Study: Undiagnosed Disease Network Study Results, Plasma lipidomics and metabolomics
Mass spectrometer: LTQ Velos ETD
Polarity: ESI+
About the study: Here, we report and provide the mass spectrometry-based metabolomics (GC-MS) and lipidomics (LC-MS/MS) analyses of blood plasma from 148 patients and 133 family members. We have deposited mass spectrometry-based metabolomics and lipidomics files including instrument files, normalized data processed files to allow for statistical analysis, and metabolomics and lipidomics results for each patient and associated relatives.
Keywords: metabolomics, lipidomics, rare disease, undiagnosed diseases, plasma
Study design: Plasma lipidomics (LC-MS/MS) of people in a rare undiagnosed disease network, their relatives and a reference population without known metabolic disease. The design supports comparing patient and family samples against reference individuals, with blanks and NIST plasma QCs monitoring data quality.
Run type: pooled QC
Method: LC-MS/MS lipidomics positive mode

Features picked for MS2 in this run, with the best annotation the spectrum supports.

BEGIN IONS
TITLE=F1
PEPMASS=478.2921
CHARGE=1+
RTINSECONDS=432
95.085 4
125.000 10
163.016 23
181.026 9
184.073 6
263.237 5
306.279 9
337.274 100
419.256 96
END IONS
Ion formula C23H45NO7P+; adduct and structure open. Likely class: Glycerophospholipids.
Peaks: 95.085 C7H11+; 125.000 C2H6O4P+; 163.016 C5H8O4P+; 181.026 C5H10O5P+; 184.073 C5H15NO4P+; 263.237 C18H31O+; 306.279 C20H36NO+ (C3H9O6P lost); 337.274 C21H37O3+ (C2H8NO4P lost); 419.256 C21H40O6P+ (C2H5NO lost)

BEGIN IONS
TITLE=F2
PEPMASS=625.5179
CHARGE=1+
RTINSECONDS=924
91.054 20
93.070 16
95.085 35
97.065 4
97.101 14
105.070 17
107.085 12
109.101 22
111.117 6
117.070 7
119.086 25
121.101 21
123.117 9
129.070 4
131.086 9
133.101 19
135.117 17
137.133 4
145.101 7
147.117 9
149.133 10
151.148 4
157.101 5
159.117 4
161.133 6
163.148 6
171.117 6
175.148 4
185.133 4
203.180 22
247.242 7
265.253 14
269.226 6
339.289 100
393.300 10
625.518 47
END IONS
Ion formula C41H69O4+; adduct and structure open. Likely class: Glycerolipids.
Peaks: 91.054 C7H7+; 93.070 C7H9+; 95.085 C7H11+; 97.065 C6H9O+; 97.101 C7H13+; 105.070 C8H9+; 107.085 C8H11+; 109.101 C8H13+; 111.117 C8H15+; 117.070 C9H9+; 119.086 C9H11+; 121.101 C9H13+; 123.117 C9H15+; 129.070 C10H9+; 131.086 C10H11+; 133.101 C10H13+; 135.117 C10H15+; 145.101 C11H13+; 147.117 C11H15+; 149.133 C11H17+; 157.101 C12H13+; 161.133 C12H17+; 163.148 C12H19+; 171.117 C13H15+; 203.180 C15H23+; 247.242 C18H31+; 265.253 C18H33O+; 269.226 C20H29+; 339.289 C21H39O3+; 393.300 C24H41O4+; 625.518 C41H69O4+ precursor

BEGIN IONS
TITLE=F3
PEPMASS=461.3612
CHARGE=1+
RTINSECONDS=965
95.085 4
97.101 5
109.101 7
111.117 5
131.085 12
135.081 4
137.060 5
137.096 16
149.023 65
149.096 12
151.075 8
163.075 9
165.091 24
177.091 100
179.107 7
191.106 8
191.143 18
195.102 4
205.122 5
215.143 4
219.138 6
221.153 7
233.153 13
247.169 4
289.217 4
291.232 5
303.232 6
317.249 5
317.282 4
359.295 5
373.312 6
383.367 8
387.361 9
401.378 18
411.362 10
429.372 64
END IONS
Ion formula probably C29H49O4+.
Peaks: 95.085 C7H11+; 97.101 C7H13+; 109.101 C8H13+; 111.117 C8H15+; 131.085 C10H11+; 137.060 C8H9O2+; 137.096 C9H13O+; 149.023 C8H5O3+; 149.096 C10H13O+; 151.075 C9H11O2+; 163.075 C10H11O2+; 165.091 C10H13O2+; 177.091 C11H13O2+; 179.107 C11H15O2+; 191.106 C12H15O2+; 191.143 C13H19O+; 195.102 C11H15O3+; 205.122 C13H17O2+; 215.143 C15H19O+; 219.138 C14H19O2+; 221.153 C14H21O2+; 233.153 C15H21O2+; 247.169 C16H23O2+; 289.217 C19H29O2+ (C10H20O2 lost); 291.232 C19H31O2+ (C10H18O2 lost); 303.232 C20H31O2+ (C9H18O2 lost); 317.249 C21H33O2+ (C8H16O2 lost); 359.295 C24H39O2+ (C5H10O2 lost); 383.367 C28H47+ (CH2O4 lost)

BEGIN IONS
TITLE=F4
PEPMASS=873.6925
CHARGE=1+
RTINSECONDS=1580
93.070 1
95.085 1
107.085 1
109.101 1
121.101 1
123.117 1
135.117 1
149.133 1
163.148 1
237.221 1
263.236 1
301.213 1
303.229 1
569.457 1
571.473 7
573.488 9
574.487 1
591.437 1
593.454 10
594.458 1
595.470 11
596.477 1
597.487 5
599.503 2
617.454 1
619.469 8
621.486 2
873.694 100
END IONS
C55H94NaO6+; most likely C55H94O6 as [M+Na]+. No structure assigned. Likely class: Glycerolipids.
Peaks: 93.070 C7H9+; 95.085 C7H11+; 107.085 C8H11+; 109.101 C8H13+; 121.101 C9H13+; 123.117 C9H15+; 135.117 C10H15+; 149.133 C11H17+; 163.148 C12H19+; 237.221 C16H29O+; 263.236 C18H31O+; 301.213 C18H30NaO2+; 303.229 C18H32NaO2+; 569.457 C37H61O4+; 571.473 C37H63O4+; 573.488 C37H65O4+; 591.437 C37H60NaO4+; 593.454 C37H62NaO4+; 597.487 C39H65O4+; 617.454 C39H62NaO4+; 619.469 C39H64NaO4+; 873.694 C55H94NaO6+ precursor

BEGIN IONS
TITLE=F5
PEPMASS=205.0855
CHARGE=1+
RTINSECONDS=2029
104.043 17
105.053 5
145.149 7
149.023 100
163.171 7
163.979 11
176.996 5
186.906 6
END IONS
Ion formula C12H13O3+; adduct and structure open.
Peaks: 149.023 C8H5O3+ (C4H8 lost)
